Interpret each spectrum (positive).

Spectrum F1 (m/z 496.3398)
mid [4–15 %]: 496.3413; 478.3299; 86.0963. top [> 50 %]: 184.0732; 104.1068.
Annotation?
[M+H]+ of LPC 16:0, C24H50NO7P (rule-based lipid annotation). RT 1284 s.
Peak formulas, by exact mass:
  86.0963: C5H12N+
  104.1068: C5H14NO+
  184.0732: C5H15NO4P+
  496.3413: C24H51NO7P+ precursor

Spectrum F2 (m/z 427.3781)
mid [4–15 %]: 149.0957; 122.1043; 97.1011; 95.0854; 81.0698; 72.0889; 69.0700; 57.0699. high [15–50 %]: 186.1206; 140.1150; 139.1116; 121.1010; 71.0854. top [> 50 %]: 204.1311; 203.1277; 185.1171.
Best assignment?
Likely formula C26H50O4 ([M+H]+, ion C26H51O4+). Likely class: Fatty Acyls. Confidence 0.99. RT 1285 s.
Peak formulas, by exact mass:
  57.0699: C4H9+
  69.0700: C5H9+
  71.0854: C5H11+
  81.0698: C6H9+
  95.0854: C7H11+
  97.1011: C7H13+
  121.1010: C9H13+
  139.1116: C9H15O+
  149.0957: C10H13O+
  185.1171: C10H17O3+
  203.1277: C10H19O4+
Candidates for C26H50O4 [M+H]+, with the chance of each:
  bis (2ethylhexyl) sebacate, CCCCC(CC)COC(=O)CCCCCCCCC(=O)OCC(CC)CCCC: 10%
  Dioctyl sebacate, CCCCCCCCOC(=O)CCCCCCCCC(=O)OCCCCCCCC: 10%
  bis(6-methylheptyl) decanedioate, CC(C)CCCCCOC(=O)CCCCCCCCC(=O)OCCCCCC(C)C: 3%
  none of these: 77%

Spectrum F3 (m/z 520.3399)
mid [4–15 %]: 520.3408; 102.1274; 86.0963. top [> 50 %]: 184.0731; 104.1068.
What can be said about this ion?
Fragments are those of a lysophosphatidylcholine. Mass fits LPC 18:2, C26H50NO7P, as [M+H]+. The chain is known only by its carbons and double bonds. RT 1285 s.
Peak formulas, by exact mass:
  86.0963: C5H12N+
  102.1274: C6H16N+
  104.1068: C5H14NO+
  184.0731: C5H15NO4P+
  520.3408: C26H51NO7P+ precursor

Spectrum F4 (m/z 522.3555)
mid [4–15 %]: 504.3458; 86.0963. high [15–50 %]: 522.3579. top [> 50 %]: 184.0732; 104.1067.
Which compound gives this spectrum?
Lipid: LPC 18:1 (C26H52NO7P, [M+H]+). RT 1285 s.
Peak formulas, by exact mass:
  86.0963: C5H12N+
  104.1067: C5H14NO+
  184.0732: C5H15NO4P+
  522.3579: C26H53NO7P+ precursor

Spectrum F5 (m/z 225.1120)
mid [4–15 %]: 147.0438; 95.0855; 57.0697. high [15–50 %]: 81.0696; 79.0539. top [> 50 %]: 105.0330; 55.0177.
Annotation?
Ion formula C12H17O4+; adduct and structure open. Confidence 0.99. RT 1286 s.
Peak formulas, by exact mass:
  55.0177: C3H3O+
  57.0697: C4H9+
  79.0539: C6H7+
  81.0696: C6H9+
  95.0855: C7H11+
  105.0330: C7H5O+
  147.0438: C9H7O2+ loss of C3H10O2

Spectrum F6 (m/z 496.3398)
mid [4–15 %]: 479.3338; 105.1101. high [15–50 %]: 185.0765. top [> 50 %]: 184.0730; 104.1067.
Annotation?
lysophosphatidylcholine; LPC 16:0; C24H50NO7P; [M+H]+. RT 1286 s.
Peak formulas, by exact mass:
  104.1067: C5H14NO+
  184.0730: C5H15NO4P+

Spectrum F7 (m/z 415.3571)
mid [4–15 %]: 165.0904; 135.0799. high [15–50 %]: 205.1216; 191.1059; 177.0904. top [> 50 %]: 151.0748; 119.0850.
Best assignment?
Ion formula C28H47O2+; adduct and structure open. Confidence 0.98. RT 1288 s.
Peak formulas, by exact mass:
  119.0850: C9H11+
  135.0799: C9H11O+
  151.0748: C9H11O2+
  165.0904: C10H13O2+
  177.0904: C11H13O2+
  191.1059: C12H15O2+
  205.1216: C13H17O2+

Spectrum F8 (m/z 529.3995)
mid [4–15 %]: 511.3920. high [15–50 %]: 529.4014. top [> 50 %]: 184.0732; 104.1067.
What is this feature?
Precursor ion composition C32H53N2O4+; no structure assigned. RT 1288 s.
Peak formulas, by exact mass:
  104.1067: C5H14NO+
  184.0732: C9H12O4+•
  529.4014: C32H53N2O4+ precursor

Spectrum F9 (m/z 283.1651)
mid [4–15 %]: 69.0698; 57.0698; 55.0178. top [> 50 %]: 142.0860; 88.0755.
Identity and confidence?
Tentative composition C14H23N2O4+. Confidence 0.74. RT 1289 s.
Peak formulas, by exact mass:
  55.0178: C3H3O+
  57.0698: C4H9+
  69.0698: C5H9+
  88.0755: C4H10NO+
  142.0860: C7H12NO2+

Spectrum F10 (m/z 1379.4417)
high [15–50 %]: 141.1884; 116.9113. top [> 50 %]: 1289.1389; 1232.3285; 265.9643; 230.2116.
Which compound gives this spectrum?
Unknown. RT 1289 s.

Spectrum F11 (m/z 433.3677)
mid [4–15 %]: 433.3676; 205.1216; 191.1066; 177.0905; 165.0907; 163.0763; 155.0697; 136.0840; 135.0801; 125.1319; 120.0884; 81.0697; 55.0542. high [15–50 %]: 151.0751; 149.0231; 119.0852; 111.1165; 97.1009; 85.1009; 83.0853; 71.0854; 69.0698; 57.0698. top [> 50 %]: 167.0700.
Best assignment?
Ion formula C28H49O3+; adduct and structure open. This ion alone may not settle the call. Confidence 0.95. RT 1290 s.
Peak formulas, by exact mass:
  55.0542: C4H7+
  57.0698: C4H9+
  69.0698: C5H9+
  71.0854: C5H11+
  81.0697: C6H9+
  83.0853: C6H11+
  85.1009: C6H13+
  97.1009: C7H13+
  111.1165: C8H15+
  119.0852: C9H11+
  125.1319: C9H17+
  135.0801: C9H11O+
  151.0751: C9H11O2+
  155.0697: C8H11O3+
  165.0907: C10H13O2+
  167.0700: C9H11O3+
  177.0905: C11H13O2+
  191.1066: C12H15O2+
  205.1216: C13H17O2+
  433.3676: C28H49O3+ precursor

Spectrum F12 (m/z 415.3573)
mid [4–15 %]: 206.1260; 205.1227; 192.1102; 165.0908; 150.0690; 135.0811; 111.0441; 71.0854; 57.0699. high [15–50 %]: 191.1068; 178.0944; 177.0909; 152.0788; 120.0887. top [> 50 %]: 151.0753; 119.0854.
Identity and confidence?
Ion formula C28H47O2+; adduct and structure open. Confidence 0.94. RT 1290 s.
Peak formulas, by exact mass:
  57.0699: C4H9+
  71.0854: C5H11+
  111.0441: C6H7O2+
  119.0854: C9H11+
  151.0753: C9H11O2+
  165.0908: C10H13O2+
  177.0909: C11H13O2+
  191.1068: C12H15O2+
  205.1227: C13H17O2+
Candidates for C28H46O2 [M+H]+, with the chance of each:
  CC(C)=CCCC(C)CCCC(C)CCCC1(C)CCc2cc(O)c(C)c(C)c2O1: 23%
  CC(=CCCC1(C)CCc2c(C)c(O)cc(C)c2O1)CCCC(C)CCCC(C)C: 16%
  CC(=CCC1=C(C)C(=O)C=C(C)C1=O)CCCC(C)CCCC(C)CCCC(C)C: 3%
  none of these: 58%

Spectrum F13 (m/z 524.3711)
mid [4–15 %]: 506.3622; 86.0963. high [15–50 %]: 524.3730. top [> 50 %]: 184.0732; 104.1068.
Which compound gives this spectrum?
Lipid: LPC 18:0 (C26H54NO7P, [M+H]+). RT 1292 s.
Peak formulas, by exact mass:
  86.0963: C5H12N+
  104.1068: C5H14NO+
  184.0732: C5H15NO4P+
  524.3730: C26H55NO7P+ precursor

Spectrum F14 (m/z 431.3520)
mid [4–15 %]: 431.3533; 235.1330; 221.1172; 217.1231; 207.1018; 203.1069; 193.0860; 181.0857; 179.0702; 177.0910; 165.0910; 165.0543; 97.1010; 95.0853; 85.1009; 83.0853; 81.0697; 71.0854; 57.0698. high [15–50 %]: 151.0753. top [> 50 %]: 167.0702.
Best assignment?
Ion formula C28H47O3+; adduct and structure open. Likely class: Prenol lipids. Confidence 0.99. RT 1296 s.
Peak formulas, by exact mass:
  57.0698: C4H9+
  71.0854: C5H11+
  81.0697: C6H9+
  83.0853: C6H11+
  85.1009: C6H13+
  95.0853: C7H11+
  97.1010: C7H13+
  151.0753: C9H11O2+
  165.0543: C9H9O3+
  165.0910: C10H13O2+
  167.0702: C9H11O3+
  177.0910: C11H13O2+
  179.0702: C10H11O3+
  181.0857: C10H13O3+
  193.0860: C11H13O3+
  203.1069: C13H15O2+
  207.1018: C12H15O3+
  221.1172: C13H17O3+
  235.1330: C14H19O3+
  431.3533: C28H47O3+ precursor

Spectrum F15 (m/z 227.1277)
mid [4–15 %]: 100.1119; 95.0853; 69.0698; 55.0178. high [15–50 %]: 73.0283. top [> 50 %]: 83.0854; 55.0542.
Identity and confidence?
Ion formula C12H19O4+; adduct and structure open. Confidence 1.00. RT 1296 s.
Peak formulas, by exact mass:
  55.0178: C3H3O+
  55.0542: C4H7+
  69.0698: C5H9+
  73.0283: C3H5O2+
  83.0854: C6H11+
  95.0853: C7H11+

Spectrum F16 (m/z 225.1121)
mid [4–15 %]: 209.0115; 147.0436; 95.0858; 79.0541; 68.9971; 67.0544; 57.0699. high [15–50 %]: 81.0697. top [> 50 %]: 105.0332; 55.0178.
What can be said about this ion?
Likely formula C12H16O4 ([M+H]+, ion C12H17O4+). Confidence 0.92. RT 1297 s.
Peak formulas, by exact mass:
  55.0178: C3H3O+
  57.0699: C4H9+
  67.0544: C5H7+
  68.9971: C3HO2+
  79.0541: C6H7+
  81.0697: C6H9+
  95.0858: C7H11+
  105.0332: C7H5O+
  147.0436: C9H7O2+ loss of C3H10O2
Candidates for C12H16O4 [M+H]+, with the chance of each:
  (2-prop-2-enoyloxycyclohexyl) prop-2-enoate, C=CC(=O)OC1CCCCC1OC(=O)C=C: 8%
  (4-prop-2-enoyloxycyclohexyl) prop-2-enoate, C=CC(=O)OC1CCC(OC(=O)C=C)CC1: 8%
  (3-prop-2-enoyloxycyclohexyl) prop-2-enoate, C=CC(=O)OC1CCCC(OC(=O)C=C)C1: 3%
  none of these: 81%

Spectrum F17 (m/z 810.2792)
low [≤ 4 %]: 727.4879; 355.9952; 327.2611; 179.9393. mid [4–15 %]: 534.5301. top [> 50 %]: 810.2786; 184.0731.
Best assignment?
Unassigned. RT 1297 s.

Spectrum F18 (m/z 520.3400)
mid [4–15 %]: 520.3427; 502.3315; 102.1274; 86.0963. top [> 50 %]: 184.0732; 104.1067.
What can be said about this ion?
LPC 18:2, C26H50NO7P, [M+H]+; lysophosphatidylcholine by its class-specific fragments. RT 1297 s.
Peak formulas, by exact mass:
  86.0963: C5H12N+
  102.1274: C6H16N+
  104.1067: C5H14NO+
  184.0732: C5H15NO4P+
  520.3427: C26H51NO7P+ precursor

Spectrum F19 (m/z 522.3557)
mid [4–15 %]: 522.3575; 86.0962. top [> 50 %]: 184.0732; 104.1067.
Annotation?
[M+H]+ of LPC 18:1, C26H52NO7P (rule-based lipid annotation). RT 1297 s.
Peak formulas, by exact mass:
  86.0962: C5H12N+
  104.1067: C5H14NO+
  184.0732: C5H15NO4P+
  522.3575: C26H53NO7P+ precursor

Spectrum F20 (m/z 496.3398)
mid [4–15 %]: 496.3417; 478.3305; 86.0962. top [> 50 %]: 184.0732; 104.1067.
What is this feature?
Lipid: LPC 16:0 (C24H50NO7P, [M+H]+). RT 1297 s.
Peak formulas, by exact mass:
  86.0962: C5H12N+
  104.1067: C5H14NO+
  184.0732: C5H15NO4P+
  496.3417: C24H51NO7P+ precursor

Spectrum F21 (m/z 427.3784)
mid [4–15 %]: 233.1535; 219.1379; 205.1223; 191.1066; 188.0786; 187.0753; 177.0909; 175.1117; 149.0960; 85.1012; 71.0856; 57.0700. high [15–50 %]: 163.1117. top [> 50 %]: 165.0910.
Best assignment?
Likely formula C26H50O4 ([M+H]+, ion C26H51O4+). Confidence 0.72. RT 1299 s.
Peak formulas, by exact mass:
  57.0700: C4H9+
  71.0856: C5H11+
  85.1012: C6H13+
  149.0960: C10H13O+
  163.1117: C11H15O+
  165.0910: C10H13O2+
  175.1117: C12H15O+

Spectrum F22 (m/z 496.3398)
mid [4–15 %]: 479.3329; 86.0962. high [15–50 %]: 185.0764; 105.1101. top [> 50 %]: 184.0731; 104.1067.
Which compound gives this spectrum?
Fragments are those of a lysophosphatidylcholine. Mass fits LPC 16:0, C24H50NO7P, as [M+H]+. RT 1299 s.
Peak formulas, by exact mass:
  86.0962: C5H12N+
  104.1067: C5H14NO+
  184.0731: C5H15NO4P+

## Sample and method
Source: Homo sapiens
Acquired on: Orbitrap Eclipse
Preparation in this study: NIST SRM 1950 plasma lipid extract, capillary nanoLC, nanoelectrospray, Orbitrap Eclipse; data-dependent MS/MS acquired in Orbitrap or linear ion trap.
Study design: Lipidomics of NIST SRM 1950 reference plasma was used to test a capillary LC/nanoelectrospray method on an Orbitrap Tribrid instrument. MS/MS acquisition in the Orbitrap analyzer was compared with acquisition in the quadrupole linear ion trap (QLT), each in triplicate.
This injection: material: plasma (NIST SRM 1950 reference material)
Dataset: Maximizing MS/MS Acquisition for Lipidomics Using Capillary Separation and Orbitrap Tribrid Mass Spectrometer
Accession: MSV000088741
